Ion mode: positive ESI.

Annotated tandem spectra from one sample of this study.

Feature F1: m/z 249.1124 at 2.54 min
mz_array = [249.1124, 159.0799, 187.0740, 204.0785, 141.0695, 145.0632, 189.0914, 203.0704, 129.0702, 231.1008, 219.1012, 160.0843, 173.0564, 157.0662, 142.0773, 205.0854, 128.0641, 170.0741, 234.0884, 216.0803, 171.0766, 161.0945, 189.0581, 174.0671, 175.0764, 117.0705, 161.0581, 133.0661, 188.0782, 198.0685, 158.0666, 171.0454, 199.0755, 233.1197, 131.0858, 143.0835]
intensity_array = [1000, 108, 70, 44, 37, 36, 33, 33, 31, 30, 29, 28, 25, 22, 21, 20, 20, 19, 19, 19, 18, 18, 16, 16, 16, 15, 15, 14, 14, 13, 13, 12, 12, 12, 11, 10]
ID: The ion is C14H17O4+.
Peaks:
249.1124 C14H17O4+ (precursor)
234.0884 C13H14O4+•
231.1008 C14H15O3+
219.1012 C13H15O3+
205.0854 C12H13O3+
204.0785 C12H12O3+•
203.0704 C12H11O3+
199.0755 C13H11O2+
198.0685 C13H10O2+•
189.0914 C12H13O2+
175.0764 C11H11O2+
174.0671 C11H10O2+•
159.0799 C11H11O+
142.0773 C11H10+•
141.0695 C11H9+
131.0858 C10H11+
129.0702 C10H9+
117.0705 C9H9+

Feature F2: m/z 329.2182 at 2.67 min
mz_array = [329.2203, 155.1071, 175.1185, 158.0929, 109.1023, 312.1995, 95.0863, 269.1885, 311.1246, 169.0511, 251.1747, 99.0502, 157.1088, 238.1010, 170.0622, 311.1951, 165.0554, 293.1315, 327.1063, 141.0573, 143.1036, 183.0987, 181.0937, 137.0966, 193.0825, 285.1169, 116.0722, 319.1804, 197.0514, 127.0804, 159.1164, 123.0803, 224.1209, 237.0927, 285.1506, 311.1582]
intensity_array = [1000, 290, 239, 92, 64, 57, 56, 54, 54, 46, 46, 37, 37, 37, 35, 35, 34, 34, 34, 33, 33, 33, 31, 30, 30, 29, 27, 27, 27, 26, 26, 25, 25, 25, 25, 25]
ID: The ion is C15H29N4O4+.
Peaks:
329.2203 C15H29N4O4+ (precursor)
251.1747 C14H23N2O2+
181.0937 C4H13N4O4+
175.1185 C6H15N4O2+
165.0554 C9H9O3+
159.1164 C12H15+
158.0929 C6H12N3O2+
155.1071 C9H15O2+
141.0573 C10H7N+•
137.0966 C9H13O+
123.0803 C8H11O+
109.1023 C8H13+
95.0863 C7H11+

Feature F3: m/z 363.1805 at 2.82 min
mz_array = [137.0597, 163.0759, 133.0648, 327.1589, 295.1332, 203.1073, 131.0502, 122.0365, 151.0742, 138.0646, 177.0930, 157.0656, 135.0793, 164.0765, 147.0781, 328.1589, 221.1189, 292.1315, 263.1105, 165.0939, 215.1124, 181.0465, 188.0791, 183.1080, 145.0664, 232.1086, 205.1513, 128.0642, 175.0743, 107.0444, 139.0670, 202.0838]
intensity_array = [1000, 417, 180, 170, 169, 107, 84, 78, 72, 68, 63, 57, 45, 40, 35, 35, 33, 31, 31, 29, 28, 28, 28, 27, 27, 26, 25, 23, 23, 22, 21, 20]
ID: C20H26O6, [M+H]+: Secoisolariciresinol or an isomer (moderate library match). COc1cc(CC(CO)C(CO)Cc2ccc(O)c(OC)c2)ccc1O.
Peaks:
327.1589 C20H23O4+
295.1332 C19H19O3+
163.0759 C10H11O2+
137.0597 C8H9O2+
133.0648 C9H9O+
131.0502 C9H7O+

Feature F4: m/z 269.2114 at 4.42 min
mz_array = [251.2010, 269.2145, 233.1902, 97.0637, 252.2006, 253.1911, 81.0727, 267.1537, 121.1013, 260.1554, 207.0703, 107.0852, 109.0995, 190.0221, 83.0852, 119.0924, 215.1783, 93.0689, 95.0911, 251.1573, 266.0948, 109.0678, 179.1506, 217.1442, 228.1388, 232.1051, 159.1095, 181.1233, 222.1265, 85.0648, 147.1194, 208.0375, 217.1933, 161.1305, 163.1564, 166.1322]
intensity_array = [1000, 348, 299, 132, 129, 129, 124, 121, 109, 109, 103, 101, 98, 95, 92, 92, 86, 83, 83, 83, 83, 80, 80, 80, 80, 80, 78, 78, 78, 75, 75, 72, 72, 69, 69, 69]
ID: The ion is C16H29O3+.
Peaks:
269.2145 C16H29O3+ (precursor)
251.2010 C16H27O2+
233.1902 C16H25O+
181.1233 C11H17O2+
121.1013 C9H13+
107.0852 C8H11+
85.0648 C5H9O+
83.0852 C6H11+

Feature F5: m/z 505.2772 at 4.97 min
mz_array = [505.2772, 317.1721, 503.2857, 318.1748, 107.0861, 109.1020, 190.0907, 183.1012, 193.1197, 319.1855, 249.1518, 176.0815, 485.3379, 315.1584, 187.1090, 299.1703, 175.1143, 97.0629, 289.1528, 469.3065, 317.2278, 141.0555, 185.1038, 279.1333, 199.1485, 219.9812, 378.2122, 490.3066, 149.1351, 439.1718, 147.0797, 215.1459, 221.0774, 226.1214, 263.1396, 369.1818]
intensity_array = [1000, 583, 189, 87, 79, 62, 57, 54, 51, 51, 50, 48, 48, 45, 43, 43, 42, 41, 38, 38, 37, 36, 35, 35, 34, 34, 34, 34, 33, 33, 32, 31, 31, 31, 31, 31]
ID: The ion is C26H42NaO8+.
Peaks:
505.2772 C26H42NaO8+ (precursor)
317.2278 C24H29+
317.1721 C17H26NaO4+
315.1584 C17H24NaO4+
299.1703 C12H27O8+
199.1485 C15H19+
193.1197 C10H18NaO2+
187.1090 C11H16NaO+
183.1012 C10H15O3+
147.0797 C10H11O+
141.0555 C7H9O3+
109.1020 C8H13+
107.0861 C8H11+
97.0629 C4H10NaO+
